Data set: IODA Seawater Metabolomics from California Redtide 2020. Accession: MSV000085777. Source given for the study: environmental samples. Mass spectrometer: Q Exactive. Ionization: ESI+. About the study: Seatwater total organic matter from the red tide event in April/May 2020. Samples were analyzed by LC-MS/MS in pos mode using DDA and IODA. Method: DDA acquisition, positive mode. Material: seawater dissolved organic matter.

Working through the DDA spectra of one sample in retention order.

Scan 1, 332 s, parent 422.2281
strong (>30%): 86.0969 [C5H12N+] 180.1018 [C10H14NO2+] 120.0810 [C8H10N+] 215.1390 [C10H19N2O3+] 197.1285 [C10H17N2O2+]
medium (5-30%): 243.1338 [C11H19N2O4+] 116.0708 [C5H10NO2+] 225.1235 [C11H17N2O3+] 183.1129 [C9H15N2O2+] 293.1857 [C16H25N2O3+]
Interpretation: Ion C21H32N3O6+, likely [M+H]+ of C21H31N3O6; structure open.

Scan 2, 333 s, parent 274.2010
strong (>30%): 100.1124 [C6H14N+] 146.1174 [C7H16NO2+]
medium (5-30%): 274.2015 [precursor]
weak (<5%): 99.0445 129.0911 97.0651 239.1276 179.1066 107.0857 150.0992
Interpretation: The ion is C14H28NO4+.

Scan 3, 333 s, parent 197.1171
strong (>30%): 197.1169 [precursor] 179.1065 [C11H15O2+] 139.0753 [C8H11O2+] 137.0960 [C9H13O+] 123.0806 [C8H11O+] 133.1012 107.0858 [C8H11+] 109.1014 [C8H13+] 135.1168 [C10H15+] 151.1116 [C10H15O+]
Interpretation: The ion is C11H17O3+.

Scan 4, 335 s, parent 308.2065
strong (>30%): 167.1065 [C10H15O2+] 149.0960 [C10H13O+] 107.0858 [C8H11+] 139.1117 [C9H15O+] 241.1432 [C13H21O4+] 121.1013
medium (5-30%): 159.0651 [C7H11O4+] 113.0599 [C6H9O2+] 129.0546 [C6H9O3+] 85.0289 [C4H5O2+]
Interpretation: Ion C14H30NO6+, likely [M+NH4]+ of C14H26O6; structure open.

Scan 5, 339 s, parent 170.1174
strong (>30%): 170.1174 [precursor] 153.0909 [C9H13O2+]
medium (5-30%): 95.0860 [C7H11+] 114.0552 [C5H8NO2+] 138.0913 [C8H12NO+] 93.0703 [C7H9+] 87.0809 [C5H11O+] 82.0293 [C4H4NO+] 99.0319 125.0962 [C8H13O+]
Interpretation: The ion is C9H16NO2+.

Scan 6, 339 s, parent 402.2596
strong (>30%): 86.0970 [C5H12N+]
medium (5-30%): 146.1176 [C7H16NO2+] 257.1494 [C12H21N2O4+] 259.2015 [C13H27N2O3+] 116.0708 [C5H10NO2+] 140.1071 [C8H14NO+] 84.0450 [C4H6NO+] 211.1443 [C11H19N2O2+]
weak (<5%): 402.2637 [precursor] 144.0656
Interpretation: Ion C19H36N3O6+, likely [M+H]+ of C19H35N3O6; structure open.

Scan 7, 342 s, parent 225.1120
strong (>30%): 165.0909 [C10H13O2+] 147.0804 [C10H11O+]
medium (5-30%): 119.0857 [C9H11+] 207.1377 123.0806 [C8H11O+] 225.1115 [precursor] 193.0857 [C11H13O3+] 109.1015 [C8H13+] 137.0960 [C9H13O+] 171.1166
Interpretation: The ion is C12H17O4+.

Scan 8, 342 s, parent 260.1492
strong (>30%): 165.0909 [C10H13O2+] 147.0804 [C10H11O+] 211.0963 [C11H15O4+] 193.0858 [C11H13O3+]
medium (5-30%): 225.1121 [C12H17O4+] 183.1015 [C10H15O3+] 225.1471 90.0554
weak (<5%): 119.0857 [C9H11+] 243.1220 [C12H19O5+]
Interpretation: The ion is C12H22NO5+.

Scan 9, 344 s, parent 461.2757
strong (>30%): 169.0972 [C8H13N2O2+] 141.1023 [C7H13N2O+] 348.1917 [C18H26N3O4+] 180.1019 [C10H14NO2+] 211.1441 [C11H19N2O2+] 183.1492 [C10H19N2O+] 86.0970 [C5H12N+] 461.2784 [precursor] 251.1392 [C13H19N2O3+] 282.1812 [C14H24N3O3+]
Interpretation: Ion C24H37N4O5+, likely [M+H]+ of C24H36N4O5; structure open.
Structure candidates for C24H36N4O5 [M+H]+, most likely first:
  COC(=O)C(Cc1ccccc1)NC(=O)C(C)NC(=O)C1CCCN1C(=O)C(N)CC(C)C (in silico) (0.10)
  CCC(C)C(N)C(=O)N1CCCC1C(=O)NC(C)C(=O)NC(Cc1ccccc1)C(=O)OC (in silico) (0.05)
  not listed (0.85)

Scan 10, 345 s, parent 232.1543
strong (>30%): 129.0911 [C7H13O2+] 155.1066 [C9H15O2+]
medium (5-30%): 215.1277 [C11H19O4+] 101.0965 [C6H13O+] 97.0652 [C6H9O+] 157.0859 [C8H13O3+] 95.0860 [C7H11+] 113.0963 [C7H13O+] 197.1172 [C11H17O3+]
weak (<5%): 123.0806
Interpretation: The ion is C11H22NO4+.

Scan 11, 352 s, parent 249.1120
strong (>30%): 249.1115 [precursor] 165.0546 [C9H9O3+] 161.0960 [C11H13O+] 231.1373 221.1171 [C13H17O3+] 203.1066 [C13H15O2+] 119.0857 [C9H11+] 231.1011 [C14H15O3+] 95.0496 [C6H7O+]
medium (5-30%): 193.0496 [C10H9O4+]
Interpretation: The ion is C14H17O4+.

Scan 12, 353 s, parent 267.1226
strong (>30%): 249.1120 [C14H17O4+] 267.1224 [precursor]
medium (5-30%): 193.0495 [C10H9O4+] 221.1171 [C13H17O3+] 165.0546 [C9H9O3+] 231.1015 [C14H15O3+] 203.1066 [C13H15O2+] 189.0909 [C12H13O2+] 161.0960 [C11H13O+] 207.1013 [C12H15O3+]
Interpretation: Ion C14H19O5+, likely [M+H]+ of C14H18O5; structure open.
